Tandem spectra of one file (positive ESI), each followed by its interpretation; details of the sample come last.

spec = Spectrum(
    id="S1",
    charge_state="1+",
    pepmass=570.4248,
    peak_list=[(85.1011,6,"C6H13+"),(87.0440,5,"C4H7O2+"),(89.0596,100),(107.0489,4,"C7H7O+ hydroxybenzyl"),(133.0857,69),(149.0595,7,"C9H9O2+"),(163.1114,5,"C11H15O+"),(177.1119,21),(181.0968,83,"C9H13N2O2+"),(219.1741,14,"C15H23O+ (piece *Cc1cc(C(C)(C)C)c(O)c(C(C)(C)C)c1)"),(237.1594,64,"C13H21N2O2+"),(283.1741,3),(293.2215,3),(329.1488,43,"C18H21N2O4+"),(371.2270,23),(385.2117,41,"C22H29N2O4+ (C12H27N lost)"),(441.2741,52,"C26H37N2O4+ (C8H19N lost)"),(497.3366,5,"C30H45N2O4+ (C4H11N lost)")]
)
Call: C34H52N2O4, seen as [M+NH4]+; assigned to Antioxidant 1024, CC(C)(C)c1cc(CCC(=O)NNC(=O)CCc2cc(C(C)(C)C)c(O)c(C(C)(C)C)c2)cc(C(C)(C)C)c1O. (p = 0.92). Retention 358 s.
Ranked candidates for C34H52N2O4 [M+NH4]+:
  Antioxidant 1024, CC(C)(C)c1cc(CCC(=O)NNC(=O)CCc2cc(C(C)(C)C)c(O)c(C(C)(C)C)c2)cc(C(C)(C)C)c1O (92%)
  something else (8%)

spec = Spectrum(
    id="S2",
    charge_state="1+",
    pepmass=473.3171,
    peak_list=[(249.0672,28,"C13H14O3P+"),(305.1293,48,"C17H22O3P+ (C12H24 lost)"),(361.1924,100,"C21H30O3P+ (C8H16 lost)"),(417.2549,35,"C25H38O3P+ (C4H8 lost)"),(473.3173,8,"C29H46O3P+ precursor")]
)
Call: Ion C29H46O3P+, likely [M+H]+ of C29H45O3P; structure open. Class: Benzene and substituted derivatives. (p = 0.93). Retention 440 s.
Ranked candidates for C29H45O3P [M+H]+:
  CC(C)(C)c1ccc(OP(C)(=O)Oc2ccc(C(C)(C)C)cc2C(C)(C)C)c(C(C)(C)C)c1 (25%)
  bis(2,4-ditert-butylphenyl) methyl phosphite, COP(Oc1ccc(C(C)(C)C)cc1C(C)(C)C)Oc1ccc(C(C)(C)C)cc1C(C)(C)C (14%)
  Cc1cc(C(C)(C)C)c(OP(O)Oc2ccc(C(C)(C)C)cc2C(C)(C)C)c(C(C)(C)C)c1 (11%)
  something else (50%)

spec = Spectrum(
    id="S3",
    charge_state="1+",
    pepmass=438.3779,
    peak_list=[(85.1012,26,"C6H13+"),(87.0440,1),(89.0596,100),(97.1012,2),(99.1168,3),(107.0702,3),(111.1166,3),(113.1323,2),(117.0908,2),(127.1478,2),(133.0857,78),(140.0681,3),(151.0965,6,"C6H15O4+"),(177.1121,15),(195.1221,6,"C8H19O5+"),(239.1486,65,"C10H23O6+ (C13H29N lost)"),(315.2900,1),(421.3518,34,"C23H49O6+ (NH3 lost)")]
)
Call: Ion C23H52NO6+, likely [M+NH4]+ of C23H48O6; structure open. Class: Organooxygen compounds. (p = 0.99). Retention 351 s.
Ranked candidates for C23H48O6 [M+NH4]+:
  2-[2-[2-[2-(2-tridecoxyethoxy)ethoxy]ethoxy]ethoxy]ethanol, CCCCCCCCCCCCCOCCOCCOCCOCCOCCO (30%)
  something else (70%)

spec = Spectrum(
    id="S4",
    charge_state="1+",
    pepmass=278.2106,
    peak_list=[(122.0961,1),(150.0548,1),(151.0625,22,"C8H9NO2+•"),(166.0860,67,"C9H12NO2+ (piece *OC(=O)c1ccc(N(C)C)cc1)"),(278.2108,100,"C17H28NO2+ precursor")]
)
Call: C17H27NO2, seen as [M+H]+; assigned to 2-Ethylhexyl 4-(dimethylamino)benzoate, CCCCC(CC)COC(=O)c1ccc(N(C)C)cc1. Class: Benzene and substituted derivatives. (p = 0.93). Retention 379 s.
Ranked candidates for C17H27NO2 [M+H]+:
  2-Ethylhexyl 4-(dimethylamino)benzoate, CCCCC(CC)COC(=O)c1ccc(N(C)C)cc1 (93%)
  something else (7%)

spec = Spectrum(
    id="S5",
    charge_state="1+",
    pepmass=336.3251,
    peak_list=[(81.0699,96,"C6H9+"),(83.0855,60,"C6H11+"),(93.0698,20,"C7H9+"),(95.0854,100,"C7H11+"),(97.1011,47,"C7H13+"),(107.0854,25,"C8H11+"),(109.1011,73,"C8H13+"),(111.1167,21,"C8H15+"),(114.0912,18,"C6H12NO+"),(119.0854,18,"C9H11+"),(121.1010,38,"C9H13+"),(123.1166,37,"C9H15+"),(133.1010,26,"C10H13+"),(135.1166,34,"C10H15+"),(147.1166,25,"C11H15+ (C11H27NO lost)"),(301.2880,48,"C22H37+ (H2O + NH3 lost)"),(319.2990,94,"C22H39O+ (NH3 lost)"),(336.3248,39,"C22H42NO+ precursor")]
)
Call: Ion C22H42NO+, likely [M+H]+ of C22H41NO; structure open. (p = 0.95). Retention 356 s.

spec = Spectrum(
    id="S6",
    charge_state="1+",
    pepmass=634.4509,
    peak_list=[(85.1011,21,"C6H13+ (piece *CCCCCC)"),(87.0440,19,"C4H7O2+"),(89.0596,100,"C4H9O2+ (piece *CCOCCO)"),(121.0646,23,"C8H9O+"),(131.0701,7,"C6H11O3+"),(133.0857,73,"C6H13O3+ (piece *CCOCCOCCO)"),(135.0801,4,"C9H11O+"),(147.0802,12,"C10H11O+"),(149.0959,7,"C10H13O+"),(163.1115,5,"C11H15O+"),(165.0908,14,"C10H13O2+"),(177.1119,19,"C8H17O4+ (piece *CCOCCOCCOCCO)"),(209.1169,6,"C12H17O3+"),(247.2052,28,"C17H27O+ (piece *CCOc1ccc(CCCCCCCCC)cc1)"),(291.2310,38,"C19H31O2+ (piece *CCOCCOc1ccc(CCCCCCCCC)cc1)"),(335.2574,8,"C21H35O3+ (piece *CCOCCOCCOc1ccc(CCCCCCCCC)cc1)"),(617.4248,10,"C33H61O10+ (NH3 lost)"),(634.4516,5,"C33H64NO10+ precursor")]
)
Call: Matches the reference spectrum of Nonoxynol-9. Formula C33H60O10, ion [M+NH4]+, structure C(COCCOCCOCCOCCOc1ccc(CCCCCCCCC)cc1)OCCOCCOCCOCCO. Retention 335 s.

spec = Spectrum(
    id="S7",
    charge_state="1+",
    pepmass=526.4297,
    peak_list=[(85.1012,3),(87.0441,3),(89.0597,100),(107.0701,2),(117.0909,1),(131.0702,1),(133.0858,78),(177.1120,21),(195.1228,1),(221.1379,3),(239.1488,4),(283.1743,5,"C12H27O7+"),(327.2009,42,"C14H31O8+ (C13H29N lost)"),(447.3497,1),(509.4038,1)]
)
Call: Ion C27H60NO8+, likely [M+NH4]+ of C27H56O8; structure open. Class: Organooxygen compounds. (p = 0.99). Retention 360 s.
Ranked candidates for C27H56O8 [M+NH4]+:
  CCCCCCCCCCCCCOCCOCCOCCOCCOCCOCCOCCO (19%)
  CCCCCCCCCCCC(C)OCCOCCOCCOCCOCCOCCOCCO (in silico) (10%)
  something else (71%)

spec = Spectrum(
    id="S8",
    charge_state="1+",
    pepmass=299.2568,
    peak_list=[(81.0699,70,"C6H9+"),(83.0855,94,"C6H11+"),(85.1013,34,"C6H13+"),(95.0854,88,"C7H11+"),(97.1010,100,"C7H13+"),(99.0803,64,"C6H11O+"),(107.0853,22,"C8H11+ (C10H24O3 lost)"),(109.1010,48,"C8H13+ (C10H22O3 lost)"),(111.1166,43,"C8H15+ (C10H20O3 lost)"),(113.0959,27,"C7H13O+ (C11H22O2 lost)"),(123.1165,25,"C9H15+ (C9H20O3 lost)"),(133.1009,27,"C10H13+ (C8H22O3 lost)"),(147.1168,25,"C11H15+ (C7H20O3 lost)"),(149.1323,25,"C11H17+ (C7H18O3 lost)"),(161.1321,24,"C12H17+ (C6H18O3 lost)"),(245.2259,38,"C18H29+ (3 H2O lost)"),(263.2360,35,"C18H31O+ (2 H2O lost)"),(299.2581,75,"C18H35O3+ precursor")]
)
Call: The ion is C18H35O3+. (p = 1.00). Retention 344 s.

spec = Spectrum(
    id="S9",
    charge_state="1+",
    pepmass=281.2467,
    peak_list=[(81.0700,92,"C6H9+"),(83.0856,94,"C6H11+ (C12H22O2 lost)"),(93.0698,22,"C7H9+ (C11H24O2 lost)"),(95.0855,100,"C7H11+ (C11H22O2 lost)"),(97.1010,73,"C7H13+ (C11H20O2 lost)"),(105.0698,26,"C8H9+ (C10H24O2 lost)"),(107.0853,24,"C8H11+ (C10H22O2 lost)"),(109.1010,58,"C8H13+ (C10H20O2 lost)"),(111.1167,37,"C8H15+ (C10H18O2 lost)"),(119.0854,29,"C9H11+ (C9H22O2 lost)"),(121.1014,23,"C9H13+ (C9H20O2 lost)"),(123.1170,41,"C9H15+ (C9H18O2 lost)"),(133.1006,47,"C10H13+ (C8H20O2 lost)"),(147.1164,29,"C11H15+ (C7H18O2 lost)"),(149.1327,20,"C11H17+ (C7H16O2 lost)"),(161.1327,30),(245.2264,55,"C18H29+ (2 H2O lost)"),(263.2369,22,"C18H31O+ (H2O lost)")]
)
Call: The ion is C18H33O2+. Class: Fatty Acyls. (p = 1.00). Retention 444 s.

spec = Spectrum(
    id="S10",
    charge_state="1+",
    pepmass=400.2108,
    peak_list=[(83.0492,28,"C5H7O+"),(105.0696,1),(121.0644,1),(133.0646,100,"C9H9O+"),(227.1276,2),(233.1169,48,"C14H17O3+ (C9H13NO2 lost)")]
)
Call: Ion C23H30NO5+, likely [M+NH4]+ of C23H26O5; structure open. (p = 0.95). Retention 336 s.

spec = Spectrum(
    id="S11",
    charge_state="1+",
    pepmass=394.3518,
    peak_list=[(85.1012,28,"C6H13+"),(89.0596,91),(107.0702,7,"C4H11O3+"),(113.1320,1),(127.1478,1),(133.0857,56),(151.0962,9,"C6H15O4+"),(177.1118,13),(195.1224,100,"C8H19O5+ (C13H29N lost)"),(371.1874,3),(377.3260,44,"C21H45O5+ (NH3 lost)")]
)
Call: Ion C21H48NO5+, likely [M+NH4]+ of C21H44O5; structure open. Class: Organooxygen compounds. (p = 0.96). Retention 352 s.
Ranked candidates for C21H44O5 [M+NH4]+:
  2-[2-[2-(2-tridecoxyethoxy)ethoxy]ethoxy]ethanol, CCCCCCCCCCCCCOCCOCCOCCOCCO (13%)
  2-[2-[2-(2-tridecan-7-yloxyethoxy)ethoxy]ethoxy]ethanol, CCCCCCC(CCCCCC)OCCOCCOCCOCCO (6%)
  CCCCCCCCCCCC(C)OCCOCCOCCOCCO (in silico) (4%)
  something else (77%)

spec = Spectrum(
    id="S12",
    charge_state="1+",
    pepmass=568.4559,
    peak_list=[(81.0699,12,"C6H9+"),(84.0807,6,"C5H10N+"),(95.0854,3),(101.0232,1),(102.0912,28,"C5H12NO+"),(123.1166,31,"C9H15+"),(128.1067,2),(311.2935,52,"C20H39O2+"),(328.3201,2),(368.3518,100,"C23H46NO2+"),(394.3672,5,"C25H48NO2+ (C8H14O4 lost)"),(568.4563,56,"C33H62NO6+ precursor")]
)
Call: The ion is C33H62NO6+. (p = 0.99). Retention 391 s.

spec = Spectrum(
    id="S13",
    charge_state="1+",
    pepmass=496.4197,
    peak_list=[(87.0440,1),(89.0596,100),(107.0701,2),(133.0857,69),(151.0960,2),(177.1119,21),(195.1226,5,"C8H19O5+"),(239.1482,4,"C10H23O6+"),(283.1743,66,"C12H27O7+")]
)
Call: Ion C26H58NO7+, likely [M+NH4]+ of C26H54O7; structure open. (p = 0.92). Retention 380 s.
Ranked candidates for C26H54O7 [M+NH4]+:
  3,6,9,12,15,18-Hexaoxadotriacontan-1-ol, CCCCCCCCCCCCCCOCCOCCOCCOCCOCCOCCO (30%)
  CCCCCCCCCCCCC(C)OCCOCCOCCOCCOCCOCCO (in silico) (7%)
  something else (63%)

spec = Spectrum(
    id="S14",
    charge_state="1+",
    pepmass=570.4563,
    peak_list=[(85.1012,22,"C6H13+"),(87.0441,6,"C4H7O2+"),(89.0596,100,"C4H9O2+"),(97.1010,2,"C7H13+"),(99.1168,3,"C7H15+"),(107.0700,3,"C4H11O3+"),(113.1322,3,"C8H17+"),(117.0909,5,"C6H13O2+"),(133.0857,71,"C6H13O3+"),(177.1119,22,"C8H17O4+"),(183.2106,4,"C13H27+"),(221.1378,4,"C10H21O5+"),(283.1727,3),(315.2897,3),(371.2269,13,"C16H35O9+ (C13H29N lost)"),(447.3443,3),(553.4310,9,"C29H61O9+ (NH3 lost)"),(570.4547,3,"C29H64NO9+ precursor")]
)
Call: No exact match. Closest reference: Polidocanol, CCCCCCCCCCCCOCCOCCOCCOCCOCCOCCOCCOCCOCCO ([M+NH4]+ 600.4681), shifted by -30.0106 (-CH2O). Ion C29H64NO9+, neutral C29H60O9. The formula is firmer than the structure. Retention 353 s.

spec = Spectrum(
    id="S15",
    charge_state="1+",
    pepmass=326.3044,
    peak_list=[(79.0543,4,"C6H7+"),(81.0699,14,"C6H9+"),(83.0855,17,"C6H11+"),(93.0698,7,"C7H9+"),(95.0854,18,"C7H11+"),(97.1010,14,"C7H13+"),(105.0697,12,"C8H9+"),(107.0853,6,"C8H11+"),(109.1010,10,"C8H13+"),(111.1166,4,"C8H15+"),(121.1010,13,"C9H13+"),(135.1167,10,"C10H15+ (C10H25NO2 lost)"),(149.1322,5,"C11H17+ (C9H23NO2 lost)"),(247.2419,4,"C18H31+ (C2H9NO2 lost)"),(265.2526,4,"C18H33O+ (C2H7NO lost)"),(308.2939,21,"C20H38NO+ (H2O lost)"),(309.2780,41,"C20H37O2+ (NH3 lost)"),(326.3048,100,"C20H40NO2+ precursor")]
)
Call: Lipid NAE 18:1 (C20H39NO2, [M+H]+); chains and positions are not fixed. (p = 0.95). Retention 362 s.

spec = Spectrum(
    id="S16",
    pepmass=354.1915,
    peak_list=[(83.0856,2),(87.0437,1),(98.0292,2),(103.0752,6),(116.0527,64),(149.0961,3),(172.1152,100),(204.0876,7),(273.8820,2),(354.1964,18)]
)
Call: Not annotated. Retention 378 s.

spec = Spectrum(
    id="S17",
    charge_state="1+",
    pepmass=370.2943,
    peak_list=[(85.1012,11,"C6H13+"),(89.0596,38),(91.0539,2),(93.0698,11,"C7H9+"),(95.0490,3),(119.0487,2),(121.0646,87,"C8H9O+"),(133.0857,23),(139.0752,9,"C8H11O2+"),(147.0802,5,"C10H11O+"),(149.0957,2),(165.0909,63,"C10H13O2+"),(183.1016,3),(209.1169,5),(227.1276,100,"C12H19O4+ (C9H21N lost)"),(328.0805,3)]
)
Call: Ion C21H40NO4+, likely [M+NH4]+ of C21H36O4; structure open. (p = 0.99). Retention 345 s.
Ranked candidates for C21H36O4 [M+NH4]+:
  CCCCCCC(C)(C)c1ccc(OCCOCCOCCO)cc1 (29%)
  something else (71%)

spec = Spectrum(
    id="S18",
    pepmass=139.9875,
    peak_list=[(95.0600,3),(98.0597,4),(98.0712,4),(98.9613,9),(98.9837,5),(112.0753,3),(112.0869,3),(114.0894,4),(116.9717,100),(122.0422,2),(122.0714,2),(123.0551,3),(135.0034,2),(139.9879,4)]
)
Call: No annotation. Retention 432 s.

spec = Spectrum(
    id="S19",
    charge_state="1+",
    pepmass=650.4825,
    peak_list=[(79.0541,1),(81.0699,12,"C6H9+"),(83.0855,3),(89.0596,15),(93.0699,3),(95.0854,13,"C7H11+"),(107.0854,2),(109.1011,6,"C8H13+"),(121.1009,2),(123.1166,3),(133.0857,9),(135.1163,2),(137.1320,2),(177.1119,2),(264.2677,3),(289.2510,1),(307.2623,100,"C20H35O2+"),(351.2909,1)]
)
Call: Ion C34H68NO10+, likely [M+NH4]+ of C34H64O10; structure open. Class: Fatty Acyls. (p = 0.94). Retention 382 s.
Ranked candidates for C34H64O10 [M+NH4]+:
  CCCCCC=CCC=CCCCCCCCC(=O)OCCOCCOCCOCCOCCOCCOCCOCCO (in silico) (19%)
  something else (81%)

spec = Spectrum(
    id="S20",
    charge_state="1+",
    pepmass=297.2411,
    peak_list=[(79.0543,18,"C6H7+"),(81.0699,55,"C6H9+"),(83.0855,40,"C6H11+"),(93.0698,42,"C7H9+"),(95.0854,64,"C7H11+"),(107.0854,40,"C8H11+ (C10H22O3 lost)"),(109.1010,42,"C8H13+ (C10H20O3 lost)"),(121.1010,46,"C9H13+ (C9H20O3 lost)"),(123.1166,19,"C9H15+ (C9H18O3 lost)"),(135.1166,52,"C10H15+ (C8H18O3 lost)"),(149.1324,16,"C11H17+ (C7H16O3 lost)"),(153.1272,100,"C10H17O+ (C8H16O2 lost)"),(183.1377,66,"C11H19O2+ (C7H14O lost)"),(233.2259,26,"C17H29+ (CH2O2 + H2O lost)"),(243.2103,19,"C18H27+ (3 H2O lost)"),(251.2363,24,"C17H31O+ (CH2O2 lost)"),(261.2207,34,"C18H29O+ (2 H2O lost)"),(279.2312,91,"C18H31O2+ (H2O lost)")]
)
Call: The ion is C18H33O3+. (p = 1.00). Retention 335 s.

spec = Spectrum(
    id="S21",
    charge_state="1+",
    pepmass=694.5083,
    peak_list=[(79.0543,1),(81.0699,14,"C6H9+"),(83.0855,3),(87.0439,1),(89.0596,21,"C4H9O2+"),(93.0695,2),(95.0854,15,"C7H11+"),(107.0852,3),(109.1010,7,"C8H13+"),(121.1007,2),(123.1165,3),(133.0857,12,"C6H13O3+"),(135.1166,1),(177.1116,3),(289.2520,1),(307.2621,100,"C20H35O2+")]
)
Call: Ion C36H72NO11+, likely [M+NH4]+ of C36H68O11; structure open. Class: Fatty Acyls. (p = 0.93). Retention 381 s.
Ranked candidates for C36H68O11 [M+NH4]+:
  CCCCCC=CCC=CCCCCCCCC(=O)OCCOCCOCCOCCOCCOCCOCCOCCOCCO (in silico) (22%)
  something else (78%)

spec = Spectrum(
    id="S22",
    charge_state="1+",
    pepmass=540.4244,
    peak_list=[(81.0699,12,"C6H9+"),(84.0807,6,"C5H10N+"),(95.0853,3),(102.0912,27,"C5H12NO+"),(123.1166,31,"C9H15+"),(128.1070,2),(283.2625,56,"C18H35O2+"),(300.2887,2),(340.3207,100,"C21H42NO2+"),(366.3360,4,"C23H44NO2+ (C8H14O4 lost)"),(540.4248,54,"C31H58NO6+ precursor")]
)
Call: The ion is C31H58NO6+. Class: Fatty Acyls. (p = 0.99). Retention 355 s.

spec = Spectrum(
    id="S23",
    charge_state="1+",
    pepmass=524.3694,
    peak_list=[(86.0964,17,"C5H12N+"),(104.1068,82,"C5H14NO+"),(124.9996,7,"C2H6O4P+"),(184.0731,100,"C5H15NO4P+"),(258.1098,1),(341.3047,2),(506.3595,9,"C26H53NO6P+ (H2O lost)"),(524.3701,21,"C26H55NO7P+ precursor")]
)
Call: [M+H]+ of LPC 18:0, C26H54NO7P (rule-based lipid annotation). Retention 334 s.

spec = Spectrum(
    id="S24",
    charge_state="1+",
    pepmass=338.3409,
    peak_list=[(81.0700,28,"C6H9+"),(83.0856,53,"C6H11+"),(93.0699,13,"C7H9+"),(95.0855,33,"C7H11+"),(97.0648,14,"C6H9O+"),(97.1012,52,"C7H13+"),(100.0756,16,"C5H10NO+"),(107.0854,16,"C8H11+"),(109.1012,23,"C8H13+"),(111.0804,15,"C7H11O+"),(111.1168,22,"C8H15+"),(114.0914,17,"C6H12NO+"),(121.1011,24,"C9H13+"),(135.1167,28,"C10H15+"),(149.1325,23,"C11H17+ (C11H27NO lost)"),(303.3040,35,"C22H39+ (H2O + NH3 lost)"),(321.3148,43,"C22H41O+ (NH3 lost)"),(338.3414,100,"C22H44NO+ precursor")]
)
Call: Ion C22H44NO+, likely [M+H]+ of C22H43NO; structure open. Class: Fatty Acyls. (p = 0.97). Retention 439 s.

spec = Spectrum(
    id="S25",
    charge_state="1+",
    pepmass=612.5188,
    peak_list=[(81.0700,88,"C6H9+"),(83.0856,29,"C6H11+"),(93.0699,22,"C7H9+"),(95.0854,91,"C7H11+"),(97.1011,40,"C7H13+"),(109.1011,45,"C8H13+"),(111.1168,22,"C8H15+"),(121.1010,45,"C9H13+"),(123.1167,34,"C9H15+"),(137.1324,27,"C10H17+"),(139.1116,37,"C9H15O+"),(203.1272,22,"C10H19O4+"),(279.2315,100,"C18H31O2+"),(391.3571,41,"C26H47O2+"),(405.3727,27,"C27H49O2+"),(435.3465,28),(559.4719,73,"C36H63O4+ (2 H2O + NH3 lost)"),(577.4831,49,"C36H65O5+ (H2O + NH3 lost)")]
)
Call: Ion C36H70NO6+, likely [M+NH4]+ of C36H66O6; structure open. (p = 0.92). Retention 430 s.

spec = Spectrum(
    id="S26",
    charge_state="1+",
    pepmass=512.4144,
    peak_list=[(87.0439,2),(89.0596,100,"C4H9O2+"),(104.1068,7),(105.1103,2),(107.0701,2),(133.0857,78,"C6H13O3+"),(177.1119,20,"C8H17O4+"),(221.1379,3),(239.1481,4),(256.2624,2),(283.1747,4),(283.2635,1),(327.2007,46,"C14H31O8+ (C12H27N lost)"),(495.3914,2)]
)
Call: The ion is C26H58NO8+. Class: Organooxygen compounds. (p = 0.99). Retention 342 s.

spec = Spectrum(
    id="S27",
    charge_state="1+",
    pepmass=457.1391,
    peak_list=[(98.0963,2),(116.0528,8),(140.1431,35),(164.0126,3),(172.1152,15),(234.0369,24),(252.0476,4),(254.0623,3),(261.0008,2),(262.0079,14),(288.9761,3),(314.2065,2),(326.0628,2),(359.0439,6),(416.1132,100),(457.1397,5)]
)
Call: Unknown. Retention 377 s.

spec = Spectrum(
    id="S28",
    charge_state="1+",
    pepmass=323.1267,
    peak_list=[(81.0698,4,"C6H9+"),(93.0697,1,"C7H9+"),(95.0853,4,"C7H11+"),(109.1008,2,"C8H13+"),(123.1163,1),(183.0806,1,"C13H11O+ (C7H8O3 lost)"),(225.0910,1,"C15H13O2+ (C5H6O2 lost)"),(253.1216,7,"C17H17O2+ (C3H2O2 lost)"),(261.2207,1),(264.1131,5,"C18H16O2+•"),(267.1372,1,"C18H19O2+ (C2O2 lost)"),(278.1291,5,"C19H18O2+•"),(280.1092,3,"C18H16O3+•"),(281.1166,17,"C18H17O3+ (C2H2O lost)"),(295.1320,20,"C19H19O3+ (CO lost)"),(305.2474,2),(306.1233,1),(323.1269,100,"C20H19O4+ precursor")]
)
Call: The ion is C20H19O4+. (p = 0.93). Retention 336 s.

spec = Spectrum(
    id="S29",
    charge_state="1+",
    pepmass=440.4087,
    peak_list=[(81.0699,3),(83.0854,2),(84.0807,3,"C5H10N+"),(85.0647,5,"C5H9O+"),(95.0853,1),(102.0911,16,"C5H12NO+"),(123.1165,3,"C9H15+"),(128.1067,1),(184.1691,2),(283.2624,51,"C18H35O2+ (C9H19NO lost)"),(300.2887,11,"C18H38NO2+ (C9H16O lost)"),(340.3206,72,"C21H42NO2+ (C6H12O lost)"),(366.3347,1),(384.3465,1),(440.4091,100,"C27H54NO3+ precursor")]
)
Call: Ion C27H54NO3+, likely [M+H]+ of C27H53NO3; structure open. Class: Fatty Acyls. (p = 0.98). Retention 347 s.
Ranked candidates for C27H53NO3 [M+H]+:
  CCCCCCCCCCCCCCCC(=O)OCCN1C(C)(C)CC(O)CC1(C)C (in silico) (20%)
  something else (80%)

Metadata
Sample origin: Homo sapiens
Acquired on: Q Exactive
Run details: extract: methanol-water (1:1); material: tooth powder; clinical group: no disease reported; method: C18 reverse phase, ESI positive, Q Exactive
Data set: phase2 1000 teeth
